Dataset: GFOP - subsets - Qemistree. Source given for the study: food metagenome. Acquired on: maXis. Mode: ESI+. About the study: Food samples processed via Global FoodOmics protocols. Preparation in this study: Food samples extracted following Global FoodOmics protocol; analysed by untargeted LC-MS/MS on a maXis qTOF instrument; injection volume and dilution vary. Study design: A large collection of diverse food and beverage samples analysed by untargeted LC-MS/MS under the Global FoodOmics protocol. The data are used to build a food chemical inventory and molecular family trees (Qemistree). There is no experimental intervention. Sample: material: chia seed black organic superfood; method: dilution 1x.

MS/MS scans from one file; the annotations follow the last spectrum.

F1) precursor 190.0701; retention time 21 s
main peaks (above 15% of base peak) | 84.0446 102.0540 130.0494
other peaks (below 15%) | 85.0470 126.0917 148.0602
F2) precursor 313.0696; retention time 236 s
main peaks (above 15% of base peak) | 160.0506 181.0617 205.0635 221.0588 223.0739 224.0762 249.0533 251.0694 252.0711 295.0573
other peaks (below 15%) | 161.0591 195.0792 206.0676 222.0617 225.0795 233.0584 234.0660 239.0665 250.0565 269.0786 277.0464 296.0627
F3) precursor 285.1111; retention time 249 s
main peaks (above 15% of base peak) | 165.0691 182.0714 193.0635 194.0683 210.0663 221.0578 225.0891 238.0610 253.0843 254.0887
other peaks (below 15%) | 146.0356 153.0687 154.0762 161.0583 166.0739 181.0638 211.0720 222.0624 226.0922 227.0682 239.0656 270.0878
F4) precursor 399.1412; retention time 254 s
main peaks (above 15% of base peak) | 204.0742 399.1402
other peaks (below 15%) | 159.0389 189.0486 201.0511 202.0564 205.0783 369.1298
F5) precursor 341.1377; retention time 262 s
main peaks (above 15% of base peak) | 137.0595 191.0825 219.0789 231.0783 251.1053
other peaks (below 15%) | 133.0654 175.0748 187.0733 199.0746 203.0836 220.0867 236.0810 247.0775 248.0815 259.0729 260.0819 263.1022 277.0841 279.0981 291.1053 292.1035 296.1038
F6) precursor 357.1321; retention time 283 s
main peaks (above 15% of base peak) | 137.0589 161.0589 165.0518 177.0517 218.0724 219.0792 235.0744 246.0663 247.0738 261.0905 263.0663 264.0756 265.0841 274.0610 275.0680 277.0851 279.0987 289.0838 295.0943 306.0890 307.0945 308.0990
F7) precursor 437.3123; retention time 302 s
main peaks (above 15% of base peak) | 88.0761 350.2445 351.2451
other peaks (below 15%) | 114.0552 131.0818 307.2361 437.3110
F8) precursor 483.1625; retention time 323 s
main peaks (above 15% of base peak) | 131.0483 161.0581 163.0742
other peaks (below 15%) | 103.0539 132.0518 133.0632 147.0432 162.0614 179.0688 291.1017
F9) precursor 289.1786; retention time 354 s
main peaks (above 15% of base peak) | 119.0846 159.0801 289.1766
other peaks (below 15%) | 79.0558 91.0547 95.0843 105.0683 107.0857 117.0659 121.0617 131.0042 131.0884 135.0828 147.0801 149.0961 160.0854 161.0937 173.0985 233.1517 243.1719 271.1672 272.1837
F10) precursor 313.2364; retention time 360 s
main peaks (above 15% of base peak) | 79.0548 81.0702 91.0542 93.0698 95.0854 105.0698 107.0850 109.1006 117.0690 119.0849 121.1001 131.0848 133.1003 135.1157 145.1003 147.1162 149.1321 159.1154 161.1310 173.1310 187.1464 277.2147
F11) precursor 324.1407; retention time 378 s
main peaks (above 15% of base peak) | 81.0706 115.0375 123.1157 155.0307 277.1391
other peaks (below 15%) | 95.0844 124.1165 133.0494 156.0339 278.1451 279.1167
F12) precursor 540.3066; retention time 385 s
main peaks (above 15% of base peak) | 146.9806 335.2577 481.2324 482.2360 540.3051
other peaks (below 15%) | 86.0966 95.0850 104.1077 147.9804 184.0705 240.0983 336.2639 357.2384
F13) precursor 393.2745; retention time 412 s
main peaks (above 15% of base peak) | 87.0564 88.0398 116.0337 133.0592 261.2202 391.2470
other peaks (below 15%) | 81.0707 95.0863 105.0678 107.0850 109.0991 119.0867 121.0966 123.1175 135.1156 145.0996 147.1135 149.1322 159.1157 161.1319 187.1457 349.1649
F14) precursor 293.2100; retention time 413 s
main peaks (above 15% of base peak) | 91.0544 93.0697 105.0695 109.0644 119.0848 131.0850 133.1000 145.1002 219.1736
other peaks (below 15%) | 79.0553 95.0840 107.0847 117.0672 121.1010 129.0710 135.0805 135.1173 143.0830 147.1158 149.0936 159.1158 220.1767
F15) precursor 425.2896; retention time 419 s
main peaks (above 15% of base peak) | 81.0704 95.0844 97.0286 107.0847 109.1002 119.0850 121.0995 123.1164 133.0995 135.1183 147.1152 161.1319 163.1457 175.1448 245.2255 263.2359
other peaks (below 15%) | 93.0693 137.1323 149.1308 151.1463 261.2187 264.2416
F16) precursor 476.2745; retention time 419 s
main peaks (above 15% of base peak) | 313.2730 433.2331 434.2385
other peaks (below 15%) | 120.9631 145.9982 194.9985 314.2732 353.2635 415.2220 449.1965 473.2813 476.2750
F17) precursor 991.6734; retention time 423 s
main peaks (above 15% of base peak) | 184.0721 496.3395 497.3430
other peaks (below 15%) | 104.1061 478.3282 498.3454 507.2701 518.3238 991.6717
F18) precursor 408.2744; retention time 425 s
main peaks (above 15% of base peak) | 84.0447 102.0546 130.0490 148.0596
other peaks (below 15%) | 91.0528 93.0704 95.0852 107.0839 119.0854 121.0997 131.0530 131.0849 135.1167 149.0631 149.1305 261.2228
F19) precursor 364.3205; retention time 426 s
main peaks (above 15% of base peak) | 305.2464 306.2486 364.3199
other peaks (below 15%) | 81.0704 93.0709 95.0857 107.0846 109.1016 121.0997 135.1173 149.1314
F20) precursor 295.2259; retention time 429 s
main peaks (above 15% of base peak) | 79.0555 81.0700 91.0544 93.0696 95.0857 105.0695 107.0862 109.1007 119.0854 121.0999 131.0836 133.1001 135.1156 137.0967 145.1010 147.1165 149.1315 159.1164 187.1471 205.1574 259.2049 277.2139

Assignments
F1 (190.0701): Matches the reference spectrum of N-acetyl-dl-glutamic acid. Formula C7H11NO5, ion [M+H]+, structure CC(=O)NC(CCC(=O)O)C(=O)O. Class: Organic acids and derivatives > Carboxylic acids and derivatives.
Peak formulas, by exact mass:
84.0446 C4H6NO+
102.0540 C4H8NO2+ (loss of C3H4O3)
130.0494 C5H8NO3+ (loss of C2H4O2)
148.0602 C5H10NO4+ (loss of C2H2O)
F2 (313.0696): C17H13O6+; most likely C17H12O6 as [M+H]+. No structure assigned. Class: Naphthalenes.
Peak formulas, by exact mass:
160.0506 C10H8O2+•
161.0591 C10H9O2+
195.0792 C14H11O+
205.0635 C15H9O+
221.0588 C15H9O2+ (loss of C2H4O4)
223.0739 C15H11O2+ (loss of C2H2O4)
233.0584 C16H9O2+ (loss of CH4O4)
249.0533 C16H9O3+ (loss of CH2O2 + H2O)
251.0694 C16H11O3+ (loss of CH2O3)
269.0786 C16H13O4+ (loss of CO2)
277.0464 C17H9O4+ (loss of 2 H2O)
295.0573 C17H11O5+ (loss of H2O)
F3 (285.1111): The ion is C17H17O4+.
Peak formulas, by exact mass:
153.0687 C12H9+
161.0583 C10H9O2+
165.0691 C13H9+
181.0638 C13H9O+
182.0714 C13H10O+•
193.0635 C14H9O+ (loss of C3H8O3)
210.0663 C14H10O2+•
221.0578 C15H9O2+ (loss of C2H8O2)
225.0891 C15H13O2+ (loss of C2H4O2)
227.0682 C14H11O3+ (loss of C3H6O)
238.0610 C15H10O3+•
253.0843 C16H13O3+ (loss of CH4O)
F4 (399.1412): C20H24NaO7+; most likely C20H24O7 as [M+Na]+. No structure assigned.
Peak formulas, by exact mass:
201.0511 C10H10NaO3+
204.0742 C10H13NaO3+•
369.1298 C19H22NaO6+ (loss of CH2O)
399.1402 C20H24NaO7+ (precursor)
Chance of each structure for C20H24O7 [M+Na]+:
COc1cc(C(=O)C(CO)Oc2ccc(CCCO)cc2OC)ccc1O (in silico) 0.21
not listed 0.79
F5 (341.1377): The ion is C20H21O5+.
Peak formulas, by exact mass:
137.0595 C8H9O2+
175.0748 C11H11O2+
187.0733 C12H11O2+
199.0746 C13H11O2+
203.0836 C16H11+
219.0789 C16H11O+
231.0783 C17H11O+
251.1053 C17H15O2+ (loss of C3H6O3)
259.0729 C18H11O2+ (loss of C2H10O3)
277.0841 C18H13O3+ (loss of C2H8O2)
Chance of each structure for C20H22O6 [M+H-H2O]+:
Dehydrodiconiferyl alcohol, COc1cc(C2Oc3c(OC)cc(C=CCO)cc3C2CO)ccc1O 0.08
COc1cc(C2Oc3cc(C=CCO)cc(OC)c3C2CO)ccc1O 0.03
not listed 0.89
F6 (357.1321): The ion is C20H21O6+.
Peak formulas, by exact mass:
137.0589 C8H9O2+
161.0589 C10H9O2+
218.0724 C16H10O+•
219.0792 C16H11O+
235.0744 C16H11O2+
246.0663 C17H10O2+•
247.0738 C17H11O2+
261.0905 C18H13O2+ (loss of C2H8O4)
264.0756 C17H12O3+•
265.0841 C17H13O3+ (loss of C3H8O3)
274.0610 C18H10O3+•
275.0680 C18H11O3+ (loss of C2H10O3)
277.0851 C18H13O3+ (loss of C2H8O3)
279.0987 C18H15O3+ (loss of C2H6O3)
289.0838 C19H13O3+ (loss of CH8O3)
295.0943 C18H15O4+ (loss of C2H6O2)
306.0890 C19H14O4+•
307.0945 C19H15O4+ (loss of CH6O2)
F7 (437.3123): C23H41N4O4+; most likely C23H40N4O4 as [M+H]+. No structure assigned.
Peak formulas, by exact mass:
88.0761 C4H10NO+
114.0552 C5H8NO2+
131.0818 C5H11N2O2+
307.2361 C18H31N2O2+
437.3110 C23H41N4O4+ (precursor)
Chance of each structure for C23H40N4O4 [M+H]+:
O=C(NC1CCC(CC2CCC(NC(=O)N3CCOCC3)CC2)CC1)N1CCOCC1 (in silico) 0.22
not listed 0.78
F8 (483.1625): C24H28NaO9+; most likely C24H28O9 as [M+Na]+. No structure assigned. Class: Phenols.
Peak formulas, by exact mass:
103.0539 C8H7+
131.0483 C9H7O+
133.0632 C9H9O+
147.0432 C9H7O2+
161.0581 C10H9O2+
163.0742 C10H11O2+
179.0688 C10H11O3+
Chance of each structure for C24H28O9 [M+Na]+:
COc1cc(C(O)C(COC(C)=O)Oc2ccc(C=CCOC(C)=O)cc2OC)ccc1O 0.50
COc1cc(C(O)C(COC(C)=O)Oc2ccc(C=CCOC(C)=O)cc2)cc(OC)c1O 0.04
not listed 0.46
F9 (289.1786): The ion is C18H25O3+.
Peak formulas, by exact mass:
91.0547 C7H7+
95.0843 C7H11+
105.0683 C8H9+
107.0857 C8H11+
119.0846 C9H11+
147.0801 C10H11O+
149.0961 C10H13O+
159.0801 C11H11O+
233.1517 C15H21O2+ (loss of C3H4O)
243.1719 C17H23O+ (loss of CH2O2)
271.1672 C18H23O2+ (loss of H2O)
289.1766 C18H25O3+ (precursor)
F10 (313.2364): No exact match. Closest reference: 11-deoxy Prostaglandin F1-beta, CCCCCC(O)C=CC1CCC(O)C1CCCCCCC(=O)O ([M+H]+ 341.2686), shifted by -28.0313 (-C2H4). That gives C18H32O4 ([M+H]+). The formula is firmer than the structure.
Peak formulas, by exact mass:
79.0548 C6H7+
81.0702 C6H9+
91.0542 C7H7+
93.0698 C7H9+
95.0854 C7H11+
105.0698 C8H9+
107.0850 C8H11+
109.1006 C8H13+
119.0849 C9H11+
121.1001 C9H13+
131.0848 C10H11+
133.1003 C10H13+
135.1157 C10H15+
147.1162 C11H15+
149.1321 C11H17+
159.1154 C12H15+
161.1310 C12H17+
277.2147 C18H29O2+ (loss of 2 H2O)
F11 (324.1407): C14H23NNaO6+; most likely C14H23NO6 as [M+Na]+. No structure assigned. Class: Fatty Acyls.
Peak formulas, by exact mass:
81.0706 C6H9+
95.0844 C7H11+
115.0375 C5H7O3+
123.1157 C9H15+
133.0494 C5H9O4+
155.0307 C5H8NaO4+
F12 (540.3066): C26H48NNaO7P+; most likely C26H48NO7P as [M+Na]+. No structure assigned. Class: Glycerophospholipids.
Peak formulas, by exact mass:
86.0966 C5H12N+
95.0850 C7H11+
146.9806 C2H5NaO4P+
335.2577 C21H35O3+
481.2324 C23H39NaO7P+ (loss of C3H9N)
540.3051 C26H48NNaO7P+ (precursor)
F13 (393.2745): C22H37N2O4+; most likely C22H36N2O4 as [M+H]+. No structure assigned. Class: Carboxylic acids and derivatives.
Peak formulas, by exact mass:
88.0398 C3H6NO2+
107.0850 C8H11+
116.0337 C4H6NO3+
121.0966 C4H13N2O2+
133.0592 C4H9N2O3+
135.1156 C10H15+
145.0996 C11H13+
149.1322 C11H17+
159.1157 C12H15+
161.1319 C12H17+
261.2202 C18H29O+
F14 (293.2100): The ion is C18H29O3+.
Peak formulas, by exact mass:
91.0544 C7H7+
93.0697 C7H9+
95.0840 C7H11+
105.0695 C8H9+
107.0847 C8H11+
109.0644 C7H9O+
119.0848 C9H11+
121.1010 C9H13+
131.0850 C10H11+
133.1000 C10H13+
135.0805 C9H11O+
145.1002 C11H13+
147.1158 C11H15+
159.1158 C12H15+
219.1736 C15H23O+ (loss of C3H6O2)
F15 (425.2896): The ion is C24H41O6+.
Peak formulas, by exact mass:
81.0704 C6H9+
93.0693 C7H9+
95.0844 C7H11+
97.0286 C5H5O2+
107.0847 C8H11+
109.1002 C8H13+
119.0850 C9H11+
121.0995 C9H13+
123.1164 C9H15+
133.0995 C10H13+
137.1323 C10H17+
147.1152 C11H15+
149.1308 C11H17+
151.1463 C11H19+
161.1319 C12H17+
245.2255 C18H29+
261.2187 C18H29O+
263.2359 C18H31O+
F16 (476.2745): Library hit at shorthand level: LPE 16:0 | C21H44NO7P | [M+Na]+. Compound class: lysophosphatidylethanolamine.
Peak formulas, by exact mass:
313.2730 C19H37O3+
353.2635 C19H38NaO4+
415.2220 C19H37NaO6P+ (loss of C2H7NO)
433.2331 C19H39NaO7P+ (loss of C2H5N)
476.2750 C21H44NNaO7P+ (precursor)
F17 (991.6734): The ion is C48H101N2O14P2+. Class: Glycerophospholipids.
Peak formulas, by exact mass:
104.1061 C5H14NO+
184.0721 C5H15NO4P+
991.6717 C48H101N2O14P2+ (precursor)
F18 (408.2744): Level 3: related to FA 20:3 amide of glutamic acid, with -C2H4 (-28.0313 Da). Formula C23H37NO5, [M+H]+. Suggests C2H4 fewer (chain two carbons shorter).
Peak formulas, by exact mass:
84.0447 C4H6NO+
91.0528 C7H7+
93.0704 C7H9+
95.0852 C7H11+
102.0546 C4H8NO2+
107.0839 C8H11+
119.0854 C9H11+
121.0997 C9H13+
130.0490 C5H8NO3+
131.0849 C10H11+
135.1167 C10H15+
148.0596 C5H10NO4+
F19 (364.3205): C23H42NO2+; most likely C23H42NO2 as [M]+. No structure assigned.
Peak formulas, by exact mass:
81.0704 C6H9+
95.0857 C7H11+
107.0846 C8H11+
109.1016 C8H13+
121.0997 C9H13+
149.1314 C11H17+
305.2464 C20H33O2+ (loss of C3H9N)
364.3199 C23H42NO2+ (precursor)
F20 (295.2259): Best ion formula, uncertain: C18H31O3+.
Peak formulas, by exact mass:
81.0700 C6H9+
91.0544 C7H7+
93.0696 C7H9+
95.0857 C7H11+
105.0695 C8H9+
109.1007 C8H13+
119.0854 C9H11+
121.0999 C9H13+
133.1001 C10H13+
135.1156 C10H15+
145.1010 C11H13+
147.1165 C11H15+
149.1315 C11H17+
159.1164 C12H15+
205.1574 C14H21O+ (loss of C4H10O2)
259.2049 C18H27O+ (loss of 2 H2O)
277.2139 C18H29O2+ (loss of H2O)
